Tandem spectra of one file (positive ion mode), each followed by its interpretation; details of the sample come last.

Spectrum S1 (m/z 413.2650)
233.1289  16
255.1207  19
312.3880  17
315.2427  27
331.1907  22
331.2383  39 (C20H31N2O2+ loss of CH6O4)
349.2472  21
359.2332  178 (C21H31N2O3+ loss of 3 H2O)
372.3699  16
377.1981  34
377.2434  520 (C21H33N2O4+ loss of 2 H2O)
395.2106  38
395.2543  675 (C21H35N2O5+ loss of H2O)
413.2644  1000 (C21H37N2O6+ (precursor))
What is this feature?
Level 4: C21H36N2O6 | [M+H]+. Elutes at 5.2 min.

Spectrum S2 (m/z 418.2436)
83.0863  77 (C6H11+)
149.0968  85 (C10H13O+)
152.1069  62 (C9H14NO+)
156.1025  81 (C8H14NO2+)
170.1177  352 (C9H16NO2+)
182.1542  77 (C11H20NO+)
184.1335  321 (C10H18NO2+)
212.1287  81 (C11H18NO3+)
226.1444  154 (C12H20NO3+)
322.2031  142 (C18H28NO4+ loss of C2H8O4)
340.2119  155 (C18H30NO5+ loss of C2H6O3)
364.2132  236 (C20H30NO5+ loss of 3 H2O)
382.2228  1000 (C20H32NO6+ loss of 2 H2O)
400.2326  635 (C20H34NO7+ loss of H2O)
Annotation?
Likely formula C20H35NO8 ([M+H]+, ion C20H36NO8+). Elutes at 5.2 min.

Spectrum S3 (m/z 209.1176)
83.0499  479 (C5H7O+)
84.9604  930
93.0705  238 (C7H9+)
111.0446  1000 (C6H7O2+ loss of C6H10O)
111.0810  368 (C7H11O+ loss of C5H6O2)
121.1015  183 (C9H13+ loss of C3H4O3)
135.1170  249 (C10H15+ loss of C2H2O3)
143.9971  207
145.1015  230 (C11H13+ loss of CH2O2 + H2O)
153.1275  209 (C10H17O+ loss of C2O2)
163.1119  588 (C11H15O+ loss of CH2O2)
181.1223  263 (C11H17O2+ loss of CO)
191.1069  389 (C12H15O2+ loss of H2O)
209.1165  316 (C12H17O3+ (precursor))
Identity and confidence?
The ion is C12H17O3+. May be an in-source fragment. Elutes at 5.3 min.

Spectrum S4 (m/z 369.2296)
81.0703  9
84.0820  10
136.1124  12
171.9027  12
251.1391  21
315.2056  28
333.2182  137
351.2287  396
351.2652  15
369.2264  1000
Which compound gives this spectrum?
Unknown. Elutes at 5.0 min.

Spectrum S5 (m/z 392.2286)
83.0862  158 (C6H11+)
95.0862  202 (C7H11+)
97.1018  165 (C7H13+)
109.1018  87 (C8H13+)
111.0809  78 (C7H11O+)
125.0965  361 (C8H13O+)
141.0912  229 (C8H13O2+)
155.1069  116 (C9H15O2+)
157.0861  118 (C8H13O3+)
159.1018  292 (C8H15O3+)
171.1018  223 (C9H15O3+)
173.1176  245 (C9H17O3+)
175.0967  338 (C8H15O4+)
189.1124  1000 (C9H17O4+)
Best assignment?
Likely formula C18H30O8 ([M+NH4]+, ion C18H34NO8+). Elutes at 6.7 min.
Chance of each structure for C18H30O8 [M+NH4]+: O=C(O)CCCCCCCC(=O)OCOC(=O)CCCCCCC(=O)O (in silico), p=22% | 9-(8-carboxyoctanoylperoxy)-9-oxononanoic acid, O=C(O)CCCCCCCC(=O)OOC(=O)CCCCCCCC(=O)O, p=6% | something else, p=72%

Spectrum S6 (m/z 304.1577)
85.0291  58 (C4H5O2+)
93.0705  87 (C7H9+)
95.0861  389 (C7H11+)
104.0534  219 (C4H10NS+)
109.1018  195 (C8H13+)
113.0600  42 (C6H9O2+)
119.0859  165 (C9H11+)
133.0321  107 (C5H9O2S+)
137.0963  217 (C9H13O+)
150.0586  294 (C5H12NO2S+)
155.1069  1000 (C9H15O2+)
238.1441  54 (C13H20NO3+ loss of CH6OS)
286.1489  47 (C14H24NO3S+ loss of H2O)
304.1576  43 (C14H26NO4S+ (precursor))
Which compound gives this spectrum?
Likely formula C14H25NO4S ([M+H]+, ion C14H26NO4S+). Likely class: Carboxylic acids and derivatives. Elutes at 6.6 min.
Chance of each structure for C14H25NO4S [M+H]+: CCCCCC(=O)CCC(=O)NC(CCSC)C(=O)O (in silico), p=11% | CSCCC(NC(=O)CCC(=O)CCC(C)C)C(=O)O (in silico), p=6% | something else, p=83%

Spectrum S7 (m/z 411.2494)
191.1546  26 (C12H19N2+)
193.1336  6
211.1445  15 (C11H19N2O2+)
219.1496  20 (C13H19N2O+)
237.1598  130 (C13H21N2O2+)
319.2381  21 (C19H31N2O2+ loss of C2H4O4)
329.2236  16 (C20H29N2O2+ loss of CH6O4)
347.2335  65 (C20H31N2O3+ loss of CH2O2 + H2O)
365.2438  307 (C20H33N2O4+ loss of CH2O2)
375.2292  13 (C21H31N2O4+ loss of 2 H2O)
393.1949  8
393.2385  98 (C21H33N2O5+ loss of H2O)
393.2805  10
411.2486  1000 (C21H35N2O6+ (precursor))
Annotation?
The ion is C21H35N2O6+. Likely class: Carboxylic acids and derivatives. Elutes at 5.1 min.

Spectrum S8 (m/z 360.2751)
99.0810  149 (C6H11O+)
109.1018  238 (C8H13+)
139.1124  78 (C9H15O+)
142.1229  343 (C8H16NO+)
155.1069  406 (C9H15O2+)
160.1335  559 (C8H18NO2+)
173.1177  710 (C9H17O3+)
187.1332  822 (C10H19O3+)
196.1334  122 (C11H18NO2+)
225.1488  219
228.1600  151 (C12H22NO3+)
246.1702  245 (C12H24NO4+)
342.2644  97 (C19H36NO4+ loss of H2O)
360.2763  1000 (C19H38NO5+ (precursor))
What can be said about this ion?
Likely formula C19H37NO5 ([M+H]+, ion C19H38NO5+). Likely class: Fatty Acyls. Elutes at 6.6 min.

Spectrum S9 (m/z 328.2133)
95.0862  126 (C7H11+)
97.1018  78 (C7H13+)
123.0808  27
125.0969  34
140.1073  1000 (C8H14NO+)
142.1231  49 (C8H16NO+)
158.1179  295 (C8H16NO2+)
184.1333  24
189.1127  22
196.1339  35
214.1443  59 (C11H20NO3+)
292.1915  69 (C17H26NO3+ loss of 2 H2O)
310.1108  24
328.2130  37 (C17H30NO5+ (precursor))
Best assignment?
The ion is C17H30NO5+. Elutes at 5.4 min.

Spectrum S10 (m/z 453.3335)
191.1170  13
209.1273  14
337.2119  39 (C18H29N2O4+)
407.3461  13
417.3118  116 (C25H41N2O3+ loss of 2 H2O)
435.3223  571 (C25H43N2O4+ loss of H2O)
453.3332  1000 (C25H45N2O5+ (precursor))
What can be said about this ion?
Ion formula probably C25H45N2O5+. Elutes at 6.7 min.

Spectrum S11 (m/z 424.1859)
89.0606  46
97.0658  22 (C6H9O+)
116.0713  56 (C5H10NO2+)
123.0445  196 (C7H7O2+)
133.0863  30
162.0524  21
180.0634  195 (C7H11NNaO3+)
263.1217  26
281.1264  147 (C15H18N2NaO2+)
289.1797  45
309.1213  17
327.0921  20
327.1319  512 (C16H20N2NaO4+ loss of C5H7NO)
424.1846  1000 (C21H27N3NaO5+ (precursor))
What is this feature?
Likely formula C21H27N3O5 ([M+Na]+, ion C21H27N3NaO5+). Elutes at 4.9 min.
Chance of each structure for C21H27N3O5 [M+Na]+: CC(=O)N1CCCC1C(=O)NC(Cc1ccccc1)C(=O)N1CCCC1C(=O)O (in silico), p=21% | something else, p=79%

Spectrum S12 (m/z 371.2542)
81.0343  45 (C5H5O+)
81.0708  41 (C6H9+)
85.0654  122 (C5H9O+)
99.0810  116 (C6H11O+)
119.0864  36 (C9H11+)
157.1016  38 (C12H13+)
193.1223  158 (C12H17O2+)
205.1335  112
223.1446  153 (C12H19N2O2+)
283.1912  141 (C16H27O4+ loss of C3H8N2O)
291.1966  51 (C18H27O3+ loss of CH8N2O2)
335.2375  55
353.2461  210 (C19H33N2O4+ loss of H2O)
371.2538  1000 (C19H35N2O5+ (precursor))
Annotation?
Ion formula probably C19H35N2O5+. Another ion of the same compound would help confirm this. Elutes at 5.5 min.

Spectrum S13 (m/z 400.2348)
81.0706  109 (C6H9+)
149.0963  94 (C10H13O+)
156.1023  203 (C8H14NO2+)
170.1178  121 (C9H16NO2+)
184.1333  197 (C10H18NO2+)
191.1070  107 (C12H15O2+)
212.1290  112 (C11H18NO3+)
226.1436  310 (C12H20NO3+)
227.1279  88 (C12H19O4+)
322.2015  169 (C18H28NO4+ loss of C2H6O3)
340.2126  182 (C18H30NO5+ loss of C2H4O2)
364.2134  374 (C20H30NO5+ loss of 2 H2O)
382.2224  1000 (C20H32NO6+ loss of H2O)
400.2335  865 (C20H34NO7+ (precursor))
Which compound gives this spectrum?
The ion is C20H34NO7+. Elutes at 5.9 min.
Chance of each structure for C20H33NO7 [M+H]+: candoxatrilat, COCCOCC(CC1(C(=O)NC2CCC(C(=O)O)CC2)CCCC1)C(=O)O, p=11% | something else, p=89%

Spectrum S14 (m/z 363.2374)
79.0550  221 (C6H7+)
81.0706  640 (C6H9+)
90.9774  628
93.0707  273 (C7H9+)
95.0863  293 (C7H11+)
99.0812  617 (C6H11O+)
119.0860  322 (C9H11+)
121.1016  227 (C9H13+)
135.0807  226 (C9H11O+)
153.0913  284 (C9H13O2+)
158.9646  359
273.1859  399 (C18H25O2+ loss of H10O5)
291.1959  1000 (C18H27O3+ loss of H8O4)
309.2064  313 (C18H29O4+ loss of 3 H2O)
Best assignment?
Likely formula C18H34O7 ([M+H]+, ion C18H35O7+). Elutes at 5.0 min.

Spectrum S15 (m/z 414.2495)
125.0964  83 (C8H13O+)
149.0962  81 (C10H13O+)
163.1119  95 (C11H15O+)
170.1178  303 (C9H16NO2+)
182.1541  99 (C11H20NO+)
184.1334  268 (C10H18NO2+)
191.1067  92 (C12H15O2+)
226.1439  214 (C12H20NO3+)
227.1280  119 (C12H19O4+)
336.2173  180 (C19H30NO4+ loss of C2H6O3)
354.2277  176 (C19H32NO5+ loss of C2H4O2)
378.2279  313 (C21H32NO5+ loss of 2 H2O)
396.2385  1000 (C21H34NO6+ loss of H2O)
414.2490  743 (C21H36NO7+ (precursor))
Identity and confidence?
Level 4: C21H35NO7 | [M+H]+. Elutes at 6.3 min.

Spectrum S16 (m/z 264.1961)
83.0498  28 (C5H7O+)
101.0603  103 (C5H9O2+)
125.0963  9
164.1437  445 (C11H18N+)
189.1129  35
229.1068  14
264.1961  1000 (C16H26NO2+ (precursor))
Annotation?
The ion is C16H26NO2+. Elutes at 5.4 min.

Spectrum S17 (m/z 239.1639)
81.0706  407 (C6H9+)
87.0448  601 (C4H7O2+)
95.0861  766 (C7H11+)
105.0706  443 (C8H9+)
109.1017  699 (C8H13+)
113.0602  505 (C6H9O2+)
115.0393  401 (C5H7O3+)
119.0860  761 (C9H11+)
123.0808  613 (C8H11O+)
161.1326  395 (C12H17+ loss of C2H6O3)
175.1489  473 (C13H19+ loss of CH2O2 + H2O)
193.1590  660 (C13H21O+ loss of CH2O2)
221.1538  1000 (C14H21O2+ loss of H2O)
239.1620  451
Which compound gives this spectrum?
The ion is C14H23O3+. Elutes at 5.0 min.

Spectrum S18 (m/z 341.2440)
179.1545  21
207.1494  28
277.2277  86 (C17H29N2O+ loss of CH2O2 + H2O)
305.2228  700 (C18H29N2O2+ loss of 2 H2O)
323.2334  1000 (C18H31N2O3+ loss of H2O)
341.2440  475 (C18H33N2O4+ (precursor))
Which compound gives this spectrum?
The ion is C18H33N2O4+. Elutes at 5.1 min.

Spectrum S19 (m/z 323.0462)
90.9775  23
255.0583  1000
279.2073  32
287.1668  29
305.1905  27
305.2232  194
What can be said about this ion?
Not annotated. Elutes at 4.9 min.

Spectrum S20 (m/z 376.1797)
104.0534  690 (C4H10NS+)
109.1019  134 (C8H13+)
111.0446  361 (C6H7O2+)
133.0320  147 (C5H9O2S+)
135.1172  162 (C10H15+)
150.0587  339 (C5H12NO2S+)
153.1275  185 (C10H17O+)
163.1120  490 (C11H15O+)
181.1226  542 (C11H17O2+)
191.1068  735 (C12H15O2+)
209.1176  242 (C12H17O3+)
227.1280  1000 (C12H19O4+)
282.1710  213 (C15H24NO4+ loss of C2H6O2S)
358.1692  163 (C17H28NO5S+ loss of H2O)
Identity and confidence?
Likely formula C17H29NO6S ([M+H]+, ion C17H30NO6S+). Likely class: Carboxylic acids and derivatives. Elutes at 5.9 min.
Chance of each structure for C17H29NO6S [M+H]+: CSCCC(NC(=O)CCC(=O)CCCCCCCC(=O)O)C(=O)O (in silico), p=11% | CSCCC(NC(=O)CCCCCCCC(=O)CCC(=O)O)C(=O)O (in silico), p=7% | something else, p=82%

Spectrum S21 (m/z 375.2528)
81.0705  100 (C6H9+)
95.0862  178 (C7H11+)
123.0806  212 (C8H11O+)
151.0757  214 (C9H11O2+)
213.1276  135 (C15H17O+)
229.1222  122 (C15H17O2+)
231.1391  111 (C15H19O2+)
239.1424  158
257.1540  213 (C17H21O2+)
303.2096  125
321.2216  622 (C23H29O+ loss of 3 H2O)
339.2321  1000 (C23H31O2+ loss of 2 H2O)
357.2417  507
375.2576  149 (C23H35O4+ (precursor))
Which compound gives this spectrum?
The ion is C23H35O4+. Likely class: Steroids and steroid derivatives. Elutes at 6.4 min.
Chance of each structure: CC(CC(=O)O)C1CCC2C3C(=O)CC4CC(O)CCC4(C)C3CC(O)C12C as [M+H-H2O]+, p=40% | CC12CCC(O)CC1CCC1C2CC(O)C2(C)C(C3=CC(=O)OC3)CCC12 as [M+H]+, p=7% | Digitoxigenin, CC12CCC(O)CC1CCC1C2CCC2(C)C(C3=CC(=O)OC3)CCC12O as [M+H]+, p=4% | CC12CCC(O)CC1CC(=O)C1C2CC(O)C2(C)C(CCCC(=O)O)CCC12 as [M+H-H2O]+, p=3% | something else, p=46%

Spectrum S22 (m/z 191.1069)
79.0550  70 (C6H7+)
91.0549  114 (C7H7+)
93.0706  131 (C7H9+ loss of C5H6O2)
107.0861  183 (C8H11+ loss of C4H4O2)
119.0861  118 (C9H11+ loss of C3H4O2)
121.1017  163 (C9H13+ loss of C3H2O2)
131.0859  180 (C10H11+ loss of C2H4O2)
135.1171  190 (C10H15+ loss of C2O2)
145.1015  385 (C11H13+ loss of CH2O2)
147.1173  80 (C11H15+ loss of CO2)
149.0964  139 (C10H13O+ loss of C2H2O)
163.1120  1000 (C11H15O+ loss of CO)
173.0964  375 (C12H13O+ loss of H2O)
191.1069  901 (C12H15O2+ (precursor))
What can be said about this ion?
The ion is C12H15O2+. May be an in-source fragment. Elutes at 5.3 min.

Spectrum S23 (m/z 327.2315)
81.0707  87 (C6H9+)
93.0705  106 (C7H9+)
105.0704  79 (C8H9+)
107.0862  99 (C8H11+)
145.1011  172 (C11H13+)
147.1172  105 (C11H15+)
157.1015  84 (C12H13+)
159.1169  173 (C12H15+)
171.1177  93 (C13H15+)
173.1333  83 (C13H17+)
253.1952  861 (C19H25+ loss of C3H6O2)
309.2221  90 (C22H29O+ loss of H2O)
309.2584  78
327.2327  1000 (C22H31O2+ (precursor))
Annotation?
The ion is C22H31O2+. Elutes at 6.8 min.

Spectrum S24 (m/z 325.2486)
177.1391  73 (C11H17N2+)
205.1341  15
223.1448  48 (C12H19N2O2+)
289.1784  16
289.2278  310 (C18H29N2O+ loss of 2 H2O)
307.2385  730 (C18H31N2O2+ loss of H2O)
325.2491  1000 (C18H33N2O3+ (precursor))
What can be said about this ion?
Likely formula C18H32N2O3 ([M+H]+, ion C18H33N2O3+). Elutes at 5.6 min.

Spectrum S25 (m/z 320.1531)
83.0862  38
97.1019  134 (C7H13+)
104.0534  1000 (C4H10NS+)
107.0862  30
125.0964  147 (C8H13O+)
133.0321  204 (C5H9O2S+)
150.0586  488 (C5H12NO2S+)
189.1122  90 (C9H17O4+)
226.1441  892 (C12H20NO3+ loss of C2H6O2S)
272.1500  105 (C13H22NO5+ loss of CH4S)
274.1472  29
302.1424  80 (C14H24NO4S+ loss of H2O)
320.1518  32 (C14H26NO5S+ (precursor))
Best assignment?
Likely formula C14H25NO5S ([M+H]+, ion C14H26NO5S+). Likely class: Carboxylic acids and derivatives. Elutes at 5.4 min.
Chance of each structure for C14H25NO5S [M+H]+: CSCCC(NC(=O)CCCCCCCC(=O)O)C(=O)O (in silico), p=22% | something else, p=78%

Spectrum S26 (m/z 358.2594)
93.0706  52 (C7H9+)
95.0863  51 (C7H11+)
121.1016  65 (C9H13+)
138.1282  37 (C9H16N+)
139.1122  45 (C9H15O+)
170.1175  61 (C9H16NO2+)
184.1339  38 (C10H18NO2+)
203.1281  36 (C10H19O4+)
286.2168  48 (C19H28NO+ loss of H8O4)
304.2271  201 (C19H30NO2+ loss of 3 H2O)
305.2109  36 (C19H29O3+ loss of 2 H2O + NH3)
322.2378  383 (C19H32NO3+ loss of 2 H2O)
340.2487  188 (C19H34NO4+ loss of H2O)
358.2593  1000 (C19H36NO5+ (precursor))
Which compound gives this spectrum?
Likely formula C19H35NO5 ([M+H]+, ion C19H36NO5+). Elutes at 5.7 min.

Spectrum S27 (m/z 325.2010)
81.0706  297 (C6H9+)
93.0704  193 (C7H9+)
95.0860  320 (C7H11+)
97.0654  1000 (C6H9O+)
107.0861  181 (C8H11+)
109.1017  212 (C8H13+)
123.0808  381 (C8H11O+)
137.0963  219 (C9H13O+)
151.0752  670 (C9H11O2+)
261.1848  453 (C17H25O2+ loss of CH2O2 + H2O)
271.1695  230 (C18H23O2+ loss of 3 H2O)
289.1794  589 (C18H25O3+ loss of 2 H2O)
307.1897  205
325.2014  666 (C18H29O5+ (precursor))
Best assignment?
The ion is C18H29O5+. Elutes at 6.8 min.

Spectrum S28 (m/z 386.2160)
79.0549  59 (C6H7+)
99.0447  172 (C5H7O2+)
99.0810  108 (C6H11O+)
107.0497  65 (C7H7O+)
114.0555  61 (C5H8NO2+)
137.0600  245 (C8H9O2+)
139.1120  216 (C9H15O+)
147.0809  123 (C10H11O+)
155.0707  242 (C8H11O3+)
177.1274  100 (C12H17O+)
219.1383  80 (C14H19O2+)
229.1589  91 (C16H21O+)
237.1488  1000 (C14H21O3+)
275.1643  162 (C17H23O3+)
Annotation?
The ion is C19H32NO7+. Elutes at 5.2 min.

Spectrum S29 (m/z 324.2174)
122.0612  20
178.1236  18
179.1316  26
261.1960  26
262.2175  28
264.1962  74 (C16H26NO2+ loss of C2H4O2)
288.1958  159 (C18H26NO2+ loss of 2 H2O)
289.1917  30
306.2065  830 (C18H28NO3+ loss of H2O)
307.2029  45
324.2169  1000 (C18H30NO4+ (precursor))
Which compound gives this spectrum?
Likely formula C18H29NO4 ([M+H]+, ion C18H30NO4+). Elutes at 5.1 min.

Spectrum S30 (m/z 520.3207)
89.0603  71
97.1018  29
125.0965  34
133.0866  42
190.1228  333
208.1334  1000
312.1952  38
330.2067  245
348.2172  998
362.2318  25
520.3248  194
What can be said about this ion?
No confident match or formula. Elutes at 6.7 min.

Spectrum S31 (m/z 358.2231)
97.1017  182 (C7H13+)
125.0964  259 (C8H13O+)
128.1073  638 (C7H14NO+)
142.1229  141 (C8H16NO+)
152.1071  165 (C9H14NO+)
153.0911  184 (C9H13O2+)
170.1177  400 (C9H16NO2+)
188.1283  771 (C9H18NO3+)
189.1124  104 (C9H17O4+)
238.1440  111 (C13H20NO3+)
276.1961  225 (C17H26NO2+ loss of CH6O4)
294.2065  759 (C17H28NO3+ loss of CH2O2 + H2O)
322.2017  555 (C18H28NO4+ loss of 2 H2O)
340.2120  1000 (C18H30NO5+ loss of H2O)
Best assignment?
The ion is C18H32NO6+. Elutes at 6.7 min.

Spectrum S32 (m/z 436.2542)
97.1018  406 (C7H13+)
121.1016  224 (C9H13+)
125.0964  650 (C8H13O+)
149.0963  245 (C10H13O+)
167.1071  300 (C10H15O2+)
171.1018  188 (C9H15O3+)
177.0913  186 (C11H13O2+)
185.1175  675 (C10H17O3+)
189.1124  1000 (C9H17O4+)
195.1018  232 (C11H15O3+)
213.1124  390 (C11H17O4+)
249.1098  221
355.2119  298 (C19H31O6+ loss of CH7NO3)
401.2172  798 (C20H33O8+ loss of H2O + NH3)
Best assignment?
Likely formula C20H34O9 ([M+NH4]+, ion C20H38NO9+). Elutes at 6.5 min.

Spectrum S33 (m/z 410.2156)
238.1057  111 (C10H17NNaO4+)
275.2006  23
277.2168  28 (C18H29O2+)
293.2099  26 (C16H30NaO3+)
309.6654  23
328.1917  28
346.2020  24
356.1853  62
365.1954  29 (C18H30NaO6+ loss of CH3NO)
374.1961  42
374.2379  26
392.2053  506 (C19H31NNaO6+ loss of H2O)
392.2529  35
410.2149  1000 (C19H33NNaO7+ (precursor))
What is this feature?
Ion C19H33NNaO7+; neutral C19H33NO7, RDBE 4; structure open. Elutes at 5.4 min.

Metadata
Source: Mus musculus
Mass spectrometer: Q Exactive
Study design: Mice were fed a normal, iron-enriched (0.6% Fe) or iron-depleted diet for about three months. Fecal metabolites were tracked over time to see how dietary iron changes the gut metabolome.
This injection: extract: methanol-water (4:1); time: day 75; treatment: iron-enriched diet (0.6% Fe); health: healthy; method: C18 reverse phase, positive ESI, Q Exactive; material: feces
Dataset: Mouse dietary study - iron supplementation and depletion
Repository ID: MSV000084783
